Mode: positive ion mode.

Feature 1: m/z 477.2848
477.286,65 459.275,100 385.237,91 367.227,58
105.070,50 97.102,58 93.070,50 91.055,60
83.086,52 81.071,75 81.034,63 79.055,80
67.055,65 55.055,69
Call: Composition C27H41O7+; not identified further. Estimated probability 0.95. CE 27.5.
Peak formulas, by exact mass: 477.286 = precursor; 459.275 = C27H39O6+ loss of H2O; 385.237 = C24H33O4+ loss of C3H8O3; 367.227 = C24H31O3+; 105.070 = C8H9+; 97.102 = C7H13+; 93.070 = C7H9+; 91.055 = C7H7+; 83.086 = C6H11+; 81.071 = C6H9+; 81.034 = C5H5O+; 79.055 = C6H7+; 67.055 = C5H7+; 55.055 = C4H7+

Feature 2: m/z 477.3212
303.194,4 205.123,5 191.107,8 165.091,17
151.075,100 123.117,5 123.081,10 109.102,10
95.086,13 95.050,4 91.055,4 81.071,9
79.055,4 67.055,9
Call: Composition C28H45O6+; not identified further. Class: Prenol lipids. Estimated probability 1.00. CE 27.5.
Peak formulas, by exact mass: 205.123 = C13H17O2+; 191.107 = C12H15O2+; 165.091 = C10H13O2+; 151.075 = C9H11O2+; 123.117 = C9H15+; 123.081 = C8H11O+; 109.102 = C8H13+; 95.086 = C7H11+; 95.050 = C6H7O+; 91.055 = C7H7+; 81.071 = C6H9+; 79.055 = C6H7+; 67.055 = C5H7+

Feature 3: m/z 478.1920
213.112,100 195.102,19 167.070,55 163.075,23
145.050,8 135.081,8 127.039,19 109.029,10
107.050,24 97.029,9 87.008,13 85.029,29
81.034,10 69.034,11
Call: Likely formula C20H28O12 ([M+NH4]+, ion C20H32NO12+). Estimated probability 1.00. CE 27.5.
Structure candidates for C20H28O12 [M+NH4]+, most likely first: COc1cc(CCCO)cc(OC)c1OC1OC(COC(=O)CC(=O)O)C(O)C(O)C1O (in silico) (0.13); other (0.87)
Peak formulas, by exact mass: 213.112 = C11H17O4+; 195.102 = C11H15O3+; 167.070 = C9H11O3+; 163.075 = C10H11O2+; 145.050 = C6H9O4+; 135.081 = C9H11O+; 127.039 = C6H7O3+; 109.029 = C6H5O2+; 107.050 = C7H7O+; 97.029 = C5H5O2+; 87.008 = C3H3O3+; 85.029 = C4H5O2+; 81.034 = C5H5O+; 69.034 = C4H5O+

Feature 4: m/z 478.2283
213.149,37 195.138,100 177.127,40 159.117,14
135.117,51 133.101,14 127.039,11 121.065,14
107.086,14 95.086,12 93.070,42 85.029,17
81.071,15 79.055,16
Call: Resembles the [M+NH4]+ spectrum of 2-[2-[(Z)-pent-2-enyl]-3-[3,4,5-trihydroxy-6-(hydroxymethyl)oxan-2-yl]oxycyclopentyl]acetic acid (CCC=CCC1C(CC(=O)O)CCC1OC1OC(CO)C(O)C(O)C1O, m/z 392.2279); the precursor differs by +C3H2O3. Ion C21H36NO11+, neutral C21H32O11. The link is tentative. CE 27.5.
Peak formulas, by exact mass: 213.149 = C12H21O3+; 195.138 = C12H19O2+; 177.127 = C12H17O+; 159.117 = C12H15+; 135.117 = C10H15+; 133.101 = C10H13+; 127.039 = C6H7O3+; 121.065 = C8H9O+; 107.086 = C8H11+; 95.086 = C7H11+; 93.070 = C7H9+; 85.029 = C4H5O2+; 81.071 = C6H9+; 79.055 = C6H7+

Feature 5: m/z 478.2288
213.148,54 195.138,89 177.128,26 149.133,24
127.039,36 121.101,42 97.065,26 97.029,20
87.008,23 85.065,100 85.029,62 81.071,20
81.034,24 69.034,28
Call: Likely formula C21H32O11 ([M+NH4]+, ion C21H36NO11+). Estimated probability 0.99. CE 27.5.
Peak formulas, by exact mass: 213.148 = C12H21O3+; 195.138 = C12H19O2+; 177.128 = C12H17O+; 149.133 = C11H17+; 127.039 = C6H7O3+; 121.101 = C9H13+; 97.065 = C6H9O+; 97.029 = C5H5O2+; 87.008 = C3H3O3+; 85.065 = C5H9O+; 85.029 = C4H5O2+; 81.071 = C6H9+; 81.034 = C5H5O+; 69.034 = C4H5O+

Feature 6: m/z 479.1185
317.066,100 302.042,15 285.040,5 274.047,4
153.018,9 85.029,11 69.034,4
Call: [M+H]+, C22H22O12, COc1cc(-c2oc3cc(O)cc(O)c3c(=O)c2OC2OC(CO)C(O)C(O)C2O)ccc1O, Isorhamnetin-3-O-glucoside [level 2] No standard was run, so an isomer is possible. CE 27.5.
Peak formulas, by exact mass: 317.066 = C16H13O7+; 302.042 = C15H10O7+•; 285.040 = C15H9O6+; 153.018 = C7H5O4+; 85.029 = C4H5O2+; 69.034 = C4H5O+

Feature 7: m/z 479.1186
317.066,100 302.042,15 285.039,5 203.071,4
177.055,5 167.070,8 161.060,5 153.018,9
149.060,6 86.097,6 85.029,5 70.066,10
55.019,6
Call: C22H22O12, [M+H]+: Isorhamnetin-3-O-glucoside or an isomer (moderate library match). COc1cc(-c2oc3cc(O)cc(O)c3c(=O)c2OC2OC(CO)C(O)C(O)C2O)ccc1O. CE 27.5.
Peak formulas, by exact mass: 317.066 = C16H13O7+; 302.042 = C15H10O7+•; 153.018 = C7H5O4+; 85.029 = C4H5O2+

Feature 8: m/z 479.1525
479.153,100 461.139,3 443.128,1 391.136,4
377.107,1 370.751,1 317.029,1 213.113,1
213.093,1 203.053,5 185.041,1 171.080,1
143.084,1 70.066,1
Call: Composition C21H28NaO11+; not identified further. Estimated probability 0.94. CE 27.5.
Peak formulas, by exact mass: 479.153 = precursor; 391.136 = C18H24NaO8+ loss of C3H4O3; 213.113 = C11H17O4+; 203.053 = C6H12NaO6+; 171.080 = C12H11O+

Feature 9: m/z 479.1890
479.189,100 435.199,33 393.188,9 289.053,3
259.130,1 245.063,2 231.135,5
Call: Likely formula C22H32O10 ([M+Na]+, ion C22H32NaO10+). Estimated probability 0.94. CE 27.5.
Structure candidates for C22H32O10 [M+Na]+, most likely first: CC1=CC(=O)CC(C)(C)C1C=CC(C)OC1OC(COC(=O)CC(=O)O)C(O)C(O)C1O (in silico) (0.16); other (0.84)
Peak formulas, by exact mass: 479.189 = precursor; 435.199 = C21H32NaO8+ loss of CO2; 259.130 = C14H20NaO3+; 245.063 = C8H14NaO7+; 231.135 = C13H20NaO2+

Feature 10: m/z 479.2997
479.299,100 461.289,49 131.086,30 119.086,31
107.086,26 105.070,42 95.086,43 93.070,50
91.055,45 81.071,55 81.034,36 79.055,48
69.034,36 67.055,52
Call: Composition C27H43O7+; not identified further. Estimated probability 0.93. CE 27.5.
Peak formulas, by exact mass: 479.299 = precursor; 461.289 = C27H41O6+ loss of H2O; 131.086 = C10H11+; 119.086 = C9H11+; 107.086 = C8H11+; 105.070 = C8H9+; 95.086 = C7H11+; 93.070 = C7H9+; 91.055 = C7H7+; 81.071 = C6H9+; 81.034 = C5H5O+; 79.055 = C6H7+; 69.034 = C4H5O+; 67.055 = C5H7+

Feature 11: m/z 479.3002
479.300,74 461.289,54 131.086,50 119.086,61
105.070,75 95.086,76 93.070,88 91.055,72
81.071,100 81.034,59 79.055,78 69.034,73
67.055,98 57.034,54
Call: Composition C27H43O7+; not identified further. Estimated probability 0.93. CE 27.5.
Peak formulas, by exact mass: 479.300 = precursor; 131.086 = C10H11+; 119.086 = C9H11+; 105.070 = C8H9+; 95.086 = C7H11+; 93.070 = C7H9+; 91.055 = C7H7+; 81.071 = C6H9+; 81.034 = C5H5O+; 79.055 = C6H7+; 69.034 = C4H5O+; 67.055 = C5H7+; 57.034 = C3H5O+

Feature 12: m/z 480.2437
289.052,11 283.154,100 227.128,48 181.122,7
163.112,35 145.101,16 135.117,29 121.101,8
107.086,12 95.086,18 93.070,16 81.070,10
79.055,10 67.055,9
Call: Likely formula C21H34O11 ([M+NH4]+, ion C21H38NO11+). Estimated probability 0.97. CE 27.5.
Peak formulas, by exact mass: 283.154 = C15H23O5+; 227.128 = C12H19O4+; 181.122 = C11H17O2+; 163.112 = C11H15O+; 145.101 = C11H13+; 135.117 = C10H15+; 121.101 = C9H13+; 107.086 = C8H11+; 95.086 = C7H11+; 93.070 = C7H9+; 81.070 = C6H9+; 79.055 = C6H7+; 67.055 = C5H7+

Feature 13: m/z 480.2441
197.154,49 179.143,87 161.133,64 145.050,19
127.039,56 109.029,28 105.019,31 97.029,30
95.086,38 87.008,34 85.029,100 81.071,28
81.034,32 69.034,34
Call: Likely formula C21H34O11 ([M+NH4]+, ion C21H38NO11+). Estimated probability 0.98. CE 27.5.
Peak formulas, by exact mass: 197.154 = C12H21O2+; 179.143 = C12H19O+; 161.133 = C12H17+; 145.050 = C6H9O4+; 127.039 = C6H7O3+; 109.029 = C6H5O2+; 105.019 = C3H5O4+; 97.029 = C5H5O2+; 95.086 = C7H11+; 87.008 = C3H3O3+; 85.029 = C4H5O2+; 81.071 = C6H9+; 81.034 = C5H5O+; 69.034 = C4H5O+

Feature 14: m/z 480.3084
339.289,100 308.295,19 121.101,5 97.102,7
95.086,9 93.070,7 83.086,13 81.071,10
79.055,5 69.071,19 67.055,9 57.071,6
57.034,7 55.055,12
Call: [M+H]+ of LPE 18:1, C23H46NO7P (rule-based lipid annotation). Double-bond position and branching are not determined. CE 27.5.
Peak formulas, by exact mass: 339.289 = C21H39O3+; 308.295 = C20H38NO+; 121.101 = C9H13+; 97.102 = C7H13+; 95.086 = C7H11+; 93.070 = C7H9+; 83.086 = C6H11+; 81.071 = C6H9+; 79.055 = C6H7+; 69.071 = C5H9+; 67.055 = C5H7+; 57.071 = C4H9+; 57.034 = C3H5O+; 55.055 = C4H7+

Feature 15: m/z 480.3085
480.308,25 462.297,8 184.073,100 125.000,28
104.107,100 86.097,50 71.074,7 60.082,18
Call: Lipid: LPC 15:1 (C23H46NO7P, [M+H]+). Double-bond position and branching are not determined. CE 27.5.
Peak formulas, by exact mass: 480.308 = precursor; 184.073 = C5H15NO4P+; 125.000 = C2H6O4P+; 104.107 = C5H14NO+; 86.097 = C5H12N+; 60.082 = C3H10N+

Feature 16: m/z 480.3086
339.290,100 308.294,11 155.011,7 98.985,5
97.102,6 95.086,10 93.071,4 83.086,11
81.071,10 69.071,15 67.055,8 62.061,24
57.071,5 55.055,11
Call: Fragments are those of a lysophosphatidylethanolamine. Mass fits LPE 18:1, C23H46NO7P, as [M+H]+. The chain is known only by its carbons and double bonds. CE 27.5.
Peak formulas, by exact mass: 339.290 = C21H39O3+; 155.011 = C3H8O5P+; 98.985 = H4O4P+; 97.102 = C7H13+; 95.086 = C7H11+; 93.071 = C7H9+; 83.086 = C6H11+; 81.071 = C6H9+; 69.071 = C5H9+; 67.055 = C5H7+; 62.061 = C2H8NO+; 57.071 = C4H9+; 55.055 = C4H7+

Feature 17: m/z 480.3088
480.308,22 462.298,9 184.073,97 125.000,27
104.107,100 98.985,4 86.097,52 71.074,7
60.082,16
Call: Lipid: LPC 15:1 (C23H46NO7P, [M+H]+). CE 27.5.
Peak formulas, by exact mass: 480.308 = precursor; 462.298 = C23H45NO6P+ loss of H2O; 184.073 = C5H15NO4P+; 125.000 = C2H6O4P+; 104.107 = C5H14NO+; 98.985 = H4O4P+; 86.097 = C5H12N+; 60.082 = C3H10N+

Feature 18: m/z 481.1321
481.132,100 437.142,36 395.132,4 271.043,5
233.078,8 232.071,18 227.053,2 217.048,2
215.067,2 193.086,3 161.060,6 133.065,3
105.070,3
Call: Likely formula C20H26O12 ([M+Na]+, ion C20H26NaO12+). Class: Organooxygen compounds. Estimated probability 0.95. CE 27.5.
Structure candidates for C20H26O12 [M+Na]+, most likely first: COc1cc(C=CCO)cc(OC)c1OC1OC(COC(=O)CC(=O)O)C(O)C(O)C1O (in silico) (0.20); other (0.80)
Peak formulas, by exact mass: 481.132 = precursor; 437.142 = C19H26NaO10+ loss of CO2; 395.132 = C17H24NaO9+ loss of C3H2O3; 271.043 = C9H12NaO8+; 233.078 = C11H14NaO4+; 232.071 = C11H13NaO4+•; 227.053 = C8H12NaO6+; 217.048 = C10H10NaO4+; 193.086 = C11H13O3+; 161.060 = C10H9O2+; 133.065 = C9H9O+; 105.070 = C8H9+

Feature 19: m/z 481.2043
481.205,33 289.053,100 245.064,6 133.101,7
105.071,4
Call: Likely formula C22H34O10 ([M+Na]+, ion C22H34NaO10+). Estimated probability 0.98. CE 27.5.
Peak formulas, by exact mass: 481.205 = precursor; 289.053 = C9H14NaO9+; 245.064 = C8H14NaO7+; 133.101 = C10H13+; 105.071 = C8H9+

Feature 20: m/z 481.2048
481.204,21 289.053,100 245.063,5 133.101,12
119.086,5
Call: Likely formula C22H34O10 ([M+Na]+, ion C22H34NaO10+). Estimated probability 0.98. CE 27.5.
Peak formulas, by exact mass: 481.204 = precursor; 289.053 = C9H14NaO9+; 245.063 = C8H14NaO7+; 133.101 = C10H13+; 119.086 = C9H11+

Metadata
Organism listed for the study: Taraxacum mongolicum
Instrument: Q Exactive
Title: Reference metabolome of Taraxacum mongolicum, several tissues, redundant spectra removed
